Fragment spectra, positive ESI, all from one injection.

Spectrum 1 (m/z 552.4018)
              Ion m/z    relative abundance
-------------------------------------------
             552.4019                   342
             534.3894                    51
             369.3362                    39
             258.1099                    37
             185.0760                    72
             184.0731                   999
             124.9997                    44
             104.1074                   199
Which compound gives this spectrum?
lysophosphatidylcholine; LPC 20:0; C28H58NO7P; [M+H]+. Retention 499 s.
Fragment ions: m/z 104.1074 C5H14NO+ | m/z 124.9997 C2H6O4P+ | m/z 184.0731 C5H15NO4P+ | m/z 552.4019 C28H59NO7P+ precursor

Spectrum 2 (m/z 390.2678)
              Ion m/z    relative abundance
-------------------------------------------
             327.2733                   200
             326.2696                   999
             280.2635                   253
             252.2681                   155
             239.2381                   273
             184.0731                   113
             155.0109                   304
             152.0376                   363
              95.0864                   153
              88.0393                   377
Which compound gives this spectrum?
C20H40NO4S+; most likely C20H39NO4S as [M+H]+. No structure assigned. Estimated probability 0.94. Retention 447 s.
Ranked candidates for C20H39NO4S [M+H]+: 2-(hexadecanoylamino)-3-methylsulfinylpropanoic acid, CCCCCCCCCCCCCCCC(=O)NC(CS(C)=O)C(=O)O 0.18 | other 0.82
Fragment ions: m/z 88.0393 C3H6NO2+ | m/z 95.0864 C7H11+ | m/z 152.0376 C4H10NO3S+ | m/z 184.0731 C9H12O4+• | m/z 252.2681 C17H34N+ | m/z 280.2635 C18H34NO+ | m/z 326.2696 C19H36NO3+ (loss of CH4OS)

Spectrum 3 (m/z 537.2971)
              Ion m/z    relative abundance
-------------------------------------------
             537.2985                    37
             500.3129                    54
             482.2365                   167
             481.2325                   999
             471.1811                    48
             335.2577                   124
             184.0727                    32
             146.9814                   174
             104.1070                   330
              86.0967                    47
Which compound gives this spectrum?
No confident match or formula. Retention 391 s.

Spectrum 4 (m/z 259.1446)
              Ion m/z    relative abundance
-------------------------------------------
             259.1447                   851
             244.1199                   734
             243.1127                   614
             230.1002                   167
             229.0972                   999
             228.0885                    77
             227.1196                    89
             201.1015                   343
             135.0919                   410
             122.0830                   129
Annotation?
C15H19N2O2+; most likely C15H18N2O2 as [M+H]+. No structure assigned. Estimated probability 0.96. Retention 302 s.
Fragment ions: m/z 122.0830 C7H10N2+• | m/z 135.0919 C8H11N2+ | m/z 201.1015 C12H13N2O+ (loss of C3H6O) | m/z 229.0972 C13H13N2O2+ (loss of C2H6) | m/z 243.1127 C14H15N2O2+ (loss of CH4) | m/z 244.1199 C14H16N2O2+• | m/z 259.1447 C15H19N2O2+ precursor

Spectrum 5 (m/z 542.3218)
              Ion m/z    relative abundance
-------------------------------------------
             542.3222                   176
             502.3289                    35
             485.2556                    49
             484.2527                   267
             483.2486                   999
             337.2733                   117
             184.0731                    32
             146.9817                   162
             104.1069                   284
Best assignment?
C26H50NNaO7P+; most likely C26H50NO7P as [M+Na]+. No structure assigned. Estimated probability 0.99. Retention 409 s.
Fragment ions: m/z 104.1069 C5H14NO+ | m/z 146.9817 C2H5NaO4P+ | m/z 337.2733 C21H37O3+ | m/z 483.2486 C23H41NaO7P+ (loss of C3H9N) | m/z 542.3222 C26H50NNaO7P+ precursor

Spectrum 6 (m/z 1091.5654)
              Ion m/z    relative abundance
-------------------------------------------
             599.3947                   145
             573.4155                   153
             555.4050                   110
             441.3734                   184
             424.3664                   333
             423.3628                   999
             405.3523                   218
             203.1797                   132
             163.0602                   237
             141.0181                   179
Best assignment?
C53H87O23+; most likely C53H86O23 as [M+H]+. No structure assigned. Estimated probability 0.98. Retention 295 s.
Ranked candidates for C53H86O23 [M+H]+: CC1(C)CC(OC2OCC(O)C(O)C2O)C2(C)CCC3(C)C(=CCC4C5(C)CCC(OC6OC(C(=O)O)C(O)C(O)C6OC6OC(CO)C(O)C(O)C6OC6OC(CO)C(O)C(O)C6O)C(C)(CO)C5CCC43C)C2C1 (in silico) 0.09 | CC1(C)CC2C3=CCC4C5(C)CCC(OC6OC(C(=O)O)C(O)C(O)C6OC6OC(CO)C(O)C(O)C6OC6OC(CO)C(O)C(O)C6O)C(C)(CO)C5CCC4(C)C3(C)CCC2(C)CC1OC1OCC(O)C(O)C1O 0.08 | other 0.83
Fragment ions: m/z 141.0181 C6H5O4+ | m/z 163.0602 C6H11O5+ | m/z 203.1797 C15H23+ | m/z 405.3523 C30H45+ | m/z 423.3628 C30H47O+ | m/z 441.3734 C30H49O2+

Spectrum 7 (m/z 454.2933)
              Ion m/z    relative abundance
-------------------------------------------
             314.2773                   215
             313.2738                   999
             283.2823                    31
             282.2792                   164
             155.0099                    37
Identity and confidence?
Lipid: LPE 16:0 (C21H44NO7P, [M+H]+). Retention 419 s.
Fragment ions: m/z 282.2792 C18H36NO+ | m/z 313.2738 C19H37O3+

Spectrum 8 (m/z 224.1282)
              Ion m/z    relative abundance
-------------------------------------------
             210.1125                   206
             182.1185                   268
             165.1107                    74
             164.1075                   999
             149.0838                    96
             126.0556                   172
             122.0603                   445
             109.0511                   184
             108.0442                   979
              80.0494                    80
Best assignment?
The ion is C12H18NO3+. Likely class: Pyridines and derivatives. Estimated probability 1.00. Retention 301 s.
Fragment ions: m/z 80.0494 C5H6N+ | m/z 108.0442 C6H6NO+ | m/z 122.0603 C7H8NO+ | m/z 126.0556 C6H8NO2+ (loss of C6H10O) | m/z 164.1075 C10H14NO+ (loss of C2H4O2) | m/z 182.1185 C10H16NO2+ (loss of C2H2O) | m/z 210.1125 C11H16NO3+ (loss of CH2)

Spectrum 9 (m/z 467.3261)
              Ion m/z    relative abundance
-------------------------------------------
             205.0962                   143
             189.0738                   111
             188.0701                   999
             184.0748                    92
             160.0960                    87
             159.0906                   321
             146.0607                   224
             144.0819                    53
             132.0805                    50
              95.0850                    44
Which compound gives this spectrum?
[M+H]+ of FA 18:2 amide of tryptophan, C29H42N2O3; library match, given at the level the spectrum supports. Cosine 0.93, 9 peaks. Retention 502 s.
Fragment ions: m/z 95.0850 C7H11+ | m/z 132.0805 C9H10N+ | m/z 146.0607 C9H8NO+ | m/z 188.0701 C11H10NO2+

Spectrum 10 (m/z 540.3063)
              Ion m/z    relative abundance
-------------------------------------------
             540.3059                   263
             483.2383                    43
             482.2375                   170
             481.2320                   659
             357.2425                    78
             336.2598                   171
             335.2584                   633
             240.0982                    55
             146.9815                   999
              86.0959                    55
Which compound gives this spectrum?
C26H48NNaO7P+; most likely C26H48NO7P as [M+Na]+. No structure assigned. Estimated probability 0.98. Retention 385 s.
Fragment ions: m/z 86.0959 C5H12N+ | m/z 146.9815 C2H5NaO4P+ | m/z 335.2584 C21H35O3+ | m/z 357.2425 C23H33O3+ | m/z 481.2320 C23H39NaO7P+ (loss of C3H9N) | m/z 540.3059 C26H48NNaO7P+ precursor

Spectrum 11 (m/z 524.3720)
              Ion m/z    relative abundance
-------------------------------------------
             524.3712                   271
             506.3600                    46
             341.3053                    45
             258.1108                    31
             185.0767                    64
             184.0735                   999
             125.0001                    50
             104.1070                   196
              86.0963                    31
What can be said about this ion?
[M+H]+ of LPC 18:0, C26H54NO7P (rule-based lipid annotation). Branching and the place of the chain on the backbone are not determined. Retention 458 s.
Fragment ions: m/z 104.1070 C5H14NO+ | m/z 125.0001 C2H6O4P+ | m/z 184.0735 C5H15NO4P+ | m/z 341.3053 C21H41O3+ | m/z 506.3600 C26H53NO6P+ (loss of H2O) | m/z 524.3712 C26H55NO7P+ precursor

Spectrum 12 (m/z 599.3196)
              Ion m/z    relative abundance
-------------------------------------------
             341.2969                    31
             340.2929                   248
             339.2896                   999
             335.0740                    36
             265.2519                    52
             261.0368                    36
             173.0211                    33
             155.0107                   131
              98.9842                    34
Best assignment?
C27H52O12P+; most likely C27H51O12P as [M+H]+. No structure assigned. Estimated probability 0.99. Retention 414 s.
Fragment ions: m/z 155.0107 C3H8O5P+ | m/z 265.2519 C18H33O+ | m/z 339.2896 C21H39O3+

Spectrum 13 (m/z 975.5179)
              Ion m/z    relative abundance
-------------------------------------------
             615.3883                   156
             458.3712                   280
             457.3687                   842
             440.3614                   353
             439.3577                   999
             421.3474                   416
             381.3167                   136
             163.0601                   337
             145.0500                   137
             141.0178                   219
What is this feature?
C48H79O20+; most likely C48H78O20 as [M+H]+. No structure assigned. Estimated probability 0.94. Retention 310 s.
Fragment ions: m/z 141.0178 C6H5O4+ | m/z 145.0500 C6H9O4+ | m/z 163.0601 C6H11O5+ | m/z 381.3167 C27H41O+ | m/z 421.3474 C30H45O+ | m/z 439.3577 C30H47O2+ | m/z 457.3687 C30H49O3+ | m/z 615.3883 C36H55O8+

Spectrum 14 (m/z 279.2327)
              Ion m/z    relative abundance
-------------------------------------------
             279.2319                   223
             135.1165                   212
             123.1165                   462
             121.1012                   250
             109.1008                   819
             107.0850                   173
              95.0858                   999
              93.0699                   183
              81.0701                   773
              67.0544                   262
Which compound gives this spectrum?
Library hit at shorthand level: FA 18:3 | C18H30O2 | [M+H]+. Retention 490 s.
Fragment ions: m/z 67.0544 C5H7+ | m/z 81.0701 C6H9+ | m/z 93.0699 C7H9+ | m/z 95.0858 C7H11+ | m/z 107.0850 C8H11+ | m/z 109.1008 C8H13+ | m/z 121.1012 C9H13+ | m/z 123.1165 C9H15+ | m/z 135.1165 C10H15+ | m/z 279.2319 C18H31O2+ precursor

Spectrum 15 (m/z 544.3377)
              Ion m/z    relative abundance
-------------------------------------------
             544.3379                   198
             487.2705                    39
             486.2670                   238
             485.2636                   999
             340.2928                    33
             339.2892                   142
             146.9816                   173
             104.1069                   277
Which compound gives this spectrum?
C26H52NNaO7P+; most likely C26H52NO7P as [M+Na]+. No structure assigned. Estimated probability 0.99. Retention 432 s.
Fragment ions: m/z 104.1069 C5H14NO+ | m/z 146.9816 C2H5NaO4P+ | m/z 339.2892 C21H39O3+ | m/z 485.2636 C23H43NaO7P+ (loss of C3H9N) | m/z 544.3379 C26H52NNaO7P+ precursor

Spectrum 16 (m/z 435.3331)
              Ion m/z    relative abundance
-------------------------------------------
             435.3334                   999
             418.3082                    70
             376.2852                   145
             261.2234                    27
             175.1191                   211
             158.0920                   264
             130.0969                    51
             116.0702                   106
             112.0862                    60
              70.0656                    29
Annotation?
C24H43N4O3+; most likely C24H42N4O3 as [M+H]+. No structure assigned. Estimated probability 0.98. Retention 382 s.
Fragment ions: m/z 70.0656 C4H8N+ | m/z 112.0862 C5H10N3+ | m/z 116.0702 C5H10NO2+ | m/z 130.0969 C5H12N3O+ | m/z 158.0920 C6H12N3O2+ | m/z 175.1191 C6H15N4O2+ | m/z 376.2852 C23H38NO3+ (loss of CH5N3) | m/z 418.3082 C24H40N3O3+ (loss of NH3) | m/z 435.3334 C24H43N4O3+ precursor

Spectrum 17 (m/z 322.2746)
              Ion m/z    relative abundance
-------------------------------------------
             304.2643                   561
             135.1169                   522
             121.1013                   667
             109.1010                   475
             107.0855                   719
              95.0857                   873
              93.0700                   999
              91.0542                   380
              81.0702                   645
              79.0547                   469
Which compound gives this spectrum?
The ion is C20H36NO2+. Estimated probability 1.00. Retention 438 s.
Fragment ions: m/z 79.0547 C6H7+ | m/z 81.0702 C6H9+ | m/z 91.0542 C7H7+ | m/z 93.0700 C7H9+ | m/z 95.0857 C7H11+ | m/z 107.0855 C8H11+ | m/z 109.1010 C8H13+ | m/z 121.1013 C9H13+ | m/z 135.1169 C10H15+ | m/z 304.2643 C20H34NO+ (loss of H2O)

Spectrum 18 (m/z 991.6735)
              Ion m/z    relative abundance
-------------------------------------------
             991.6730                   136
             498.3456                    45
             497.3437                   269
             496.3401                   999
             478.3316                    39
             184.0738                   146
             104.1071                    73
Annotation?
The ion is C48H101N2O14P2+. Estimated probability 0.98. Retention 422 s.
Fragment ions: m/z 104.1071 C5H14NO+ | m/z 184.0738 C5H15NO4P+ | m/z 496.3401 C24H51NO7P+ | m/z 991.6730 C48H101N2O14P2+ precursor

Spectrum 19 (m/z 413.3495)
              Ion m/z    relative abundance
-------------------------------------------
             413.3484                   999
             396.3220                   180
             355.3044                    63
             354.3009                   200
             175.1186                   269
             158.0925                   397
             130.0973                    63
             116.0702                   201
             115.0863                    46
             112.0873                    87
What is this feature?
[M+H]+, C22H44N4O3, CCCCCCCCCCCCCCCC(=O)NC(CCCN=C(N)N)C(=O)O, C16:0 N-Acyl Arginine [level 2] Branching and double-bond position are not determined by this spectrum. Retention 411 s.
Fragment ions: m/z 112.0873 C5H10N3+ | m/z 115.0863 C5H11N2O+ | m/z 116.0702 C5H10NO2+ | m/z 130.0973 C5H12N3O+ | m/z 158.0925 C6H12N3O2+ | m/z 175.1186 C6H15N4O2+ | m/z 354.3009 C21H40NO3+ (loss of CH5N3) | m/z 396.3220 C22H42N3O3+ (loss of NH3) | m/z 413.3484 C22H45N4O3+ precursor

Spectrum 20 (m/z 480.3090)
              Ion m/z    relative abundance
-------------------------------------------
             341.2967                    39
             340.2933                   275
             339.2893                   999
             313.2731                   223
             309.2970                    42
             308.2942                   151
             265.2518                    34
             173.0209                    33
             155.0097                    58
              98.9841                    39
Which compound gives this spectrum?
Lipid: LPE 18:1 (C23H46NO7P, [M+H]+). The chain is known only by its carbons and double bonds. Retention 427 s.
Fragment ions: m/z 155.0097 C3H8O5P+ | m/z 308.2942 C20H38NO+ | m/z 313.2731 C19H37O3+ | m/z 339.2893 C21H39O3+

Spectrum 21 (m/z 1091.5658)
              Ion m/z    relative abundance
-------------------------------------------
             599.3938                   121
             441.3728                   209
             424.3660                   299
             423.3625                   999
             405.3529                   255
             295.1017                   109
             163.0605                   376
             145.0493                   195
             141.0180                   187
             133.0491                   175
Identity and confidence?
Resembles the [M+H]+ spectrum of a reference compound (CC1(C)CCC2(COC3OC(CO)C(O)C(O)C3O)C(O)CC3(C)C(=CCC4C5(C)CCC(OC6OC(COC7OC(COC8OCC(O)C(O)C8O)C(O)C(O)C7O)C(O)C(O)C6O)C(C)(C)C5CCC43C)C2C1, m/z 1077.5840); the precursor differs by +O -H2. Likely C53H86O23, observed as [M+H]+. The link is tentative. Retention 279 s.
Fragment ions: m/z 133.0491 C5H9O4+ | m/z 141.0180 C6H5O4+ | m/z 145.0493 C6H9O4+ | m/z 163.0605 C6H11O5+ | m/z 295.1017 C11H19O9+ | m/z 405.3529 C30H45+ | m/z 423.3625 C30H47O+ | m/z 441.3728 C30H49O2+

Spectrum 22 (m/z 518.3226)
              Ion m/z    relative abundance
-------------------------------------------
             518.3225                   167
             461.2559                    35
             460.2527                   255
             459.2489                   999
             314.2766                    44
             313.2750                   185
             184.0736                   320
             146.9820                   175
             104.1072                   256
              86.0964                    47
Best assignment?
C24H50NO7P, [M+Na]+: LPC 16:0 or an isomer (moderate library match). The spectrum gives chain length, not branching or attachment site. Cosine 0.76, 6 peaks. Retention 422 s.
Fragment ions: m/z 86.0964 C5H12N+ | m/z 104.1072 C5H14NO+ | m/z 146.9820 C2H5NaO4P+ | m/z 313.2750 C19H37O3+ | m/z 459.2489 C21H41NaO7P+ (loss of C3H9N) | m/z 518.3225 C24H50NNaO7P+ precursor

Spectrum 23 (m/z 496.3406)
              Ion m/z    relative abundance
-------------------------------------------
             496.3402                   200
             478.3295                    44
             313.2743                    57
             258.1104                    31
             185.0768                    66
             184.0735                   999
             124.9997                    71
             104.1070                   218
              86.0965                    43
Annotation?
lysophosphatidylcholine; LPC 16:0; C24H50NO7P; [M+H]+. Branching and the place of the chain on the backbone are not determined. Retention 422 s.
Fragment ions: m/z 86.0965 C5H12N+ | m/z 104.1070 C5H14NO+ | m/z 124.9997 C2H6O4P+ | m/z 184.0735 C5H15NO4P+ | m/z 313.2743 C19H37O3+ | m/z 478.3295 C24H49NO6P+ (loss of H2O) | m/z 496.3402 C24H51NO7P+ precursor

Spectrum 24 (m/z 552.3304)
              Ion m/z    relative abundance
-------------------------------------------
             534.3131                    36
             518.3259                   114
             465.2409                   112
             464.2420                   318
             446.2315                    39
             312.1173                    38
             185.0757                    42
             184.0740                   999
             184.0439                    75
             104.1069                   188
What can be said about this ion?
C26H51NO9P+; most likely C26H50NO9P as [M+H]+. No structure assigned. Likely class: Glycerophospholipids. Estimated probability 0.98. Retention 355 s.
Fragment ions: m/z 104.1069 C5H14NO+ | m/z 184.0740 C5H15NO4P+ | m/z 464.2420 C21H39NO8P+ (loss of C5H12O)

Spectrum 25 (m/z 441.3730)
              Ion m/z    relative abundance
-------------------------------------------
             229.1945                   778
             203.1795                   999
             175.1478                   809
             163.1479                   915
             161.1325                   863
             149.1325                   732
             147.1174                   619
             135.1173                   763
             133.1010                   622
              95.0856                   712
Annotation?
Level 2: Soyaspongenol C | C30H48O2 | [M+H]+ | CC1(C)C=CC2(C)CCC3(C)C(=CCC4C5(C)CCC(O)C(C)(CO)C5CCC43C)C2C1. Retention 467 s.
Fragment ions: m/z 95.0856 C7H11+ | m/z 133.1010 C10H13+ | m/z 135.1173 C10H15+ | m/z 147.1174 C11H15+ | m/z 149.1325 C11H17+ | m/z 161.1325 C12H17+ | m/z 163.1479 C12H19+ | m/z 175.1478 C13H19+ | m/z 203.1795 C15H23+ | m/z 229.1945 C17H25+

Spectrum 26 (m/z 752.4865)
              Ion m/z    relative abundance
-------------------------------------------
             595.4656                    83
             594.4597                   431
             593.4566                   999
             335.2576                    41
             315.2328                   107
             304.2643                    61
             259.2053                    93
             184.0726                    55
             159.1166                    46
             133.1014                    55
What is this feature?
Best ion formula, uncertain: C41H71NO9P+. Estimated probability 0.74. Retention 512 s.
Fragment ions: m/z 133.1014 C10H13+ | m/z 159.1166 C12H15+ | m/z 184.0726 C5H15NO4P+ | m/z 259.2053 C18H27O+ | m/z 304.2643 C20H34NO+ | m/z 315.2328 C21H31O2+ | m/z 335.2576 C21H35O3+

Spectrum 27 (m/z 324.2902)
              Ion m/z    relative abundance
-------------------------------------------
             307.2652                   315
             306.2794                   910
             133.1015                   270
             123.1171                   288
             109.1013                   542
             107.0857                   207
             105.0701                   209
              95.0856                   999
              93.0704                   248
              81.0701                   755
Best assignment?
The ion is C20H38NO2+. Estimated probability 1.00. Retention 463 s.
Fragment ions: m/z 81.0701 C6H9+ | m/z 93.0704 C7H9+ | m/z 95.0856 C7H11+ | m/z 105.0701 C8H9+ | m/z 107.0857 C8H11+ | m/z 109.1013 C8H13+ | m/z 123.1171 C9H15+ | m/z 133.1015 C10H13+ | m/z 306.2794 C20H36NO+ (loss of H2O)

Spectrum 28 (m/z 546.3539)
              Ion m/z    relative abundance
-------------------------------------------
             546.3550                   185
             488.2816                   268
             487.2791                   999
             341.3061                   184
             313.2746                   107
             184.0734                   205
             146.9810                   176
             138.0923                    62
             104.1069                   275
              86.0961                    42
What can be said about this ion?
Level 3: C26H54NO7P | [M+Na]+ | LPC 18:0 or isomer. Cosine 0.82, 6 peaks. Retention 460 s.
Fragment ions: m/z 86.0961 C5H12N+ | m/z 104.1069 C5H14NO+ | m/z 146.9810 C2H5NaO4P+ | m/z 341.3061 C21H41O3+ | m/z 487.2791 C23H45NaO7P+ (loss of C3H9N) | m/z 546.3550 C26H54NNaO7P+ precursor

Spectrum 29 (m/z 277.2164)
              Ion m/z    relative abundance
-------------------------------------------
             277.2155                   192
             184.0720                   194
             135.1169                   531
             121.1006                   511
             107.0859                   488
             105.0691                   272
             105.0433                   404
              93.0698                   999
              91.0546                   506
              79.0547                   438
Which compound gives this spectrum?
The ion is C18H29O2+. Likely class: Fatty Acyls. Possibly formed in the source. Estimated probability 1.00. Retention 402 s.
Fragment ions: m/z 79.0547 C6H7+ | m/z 91.0546 C7H7+ | m/z 93.0698 C7H9+ | m/z 105.0691 C8H9+ | m/z 107.0859 C8H11+ | m/z 121.1006 C9H13+ | m/z 135.1169 C10H15+ | m/z 277.2155 C18H29O2+ precursor

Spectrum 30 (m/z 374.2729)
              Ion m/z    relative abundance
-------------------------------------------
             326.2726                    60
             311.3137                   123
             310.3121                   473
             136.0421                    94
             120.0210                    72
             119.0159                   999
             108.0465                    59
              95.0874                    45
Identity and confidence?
No annotation. Retention 510 s.

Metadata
Source given for the study: food metagenome
Instrument: maXis
Method: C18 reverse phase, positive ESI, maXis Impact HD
Material: food
Extract: ethanol-water
Data set: GFOP - Food - Plate1-26;28
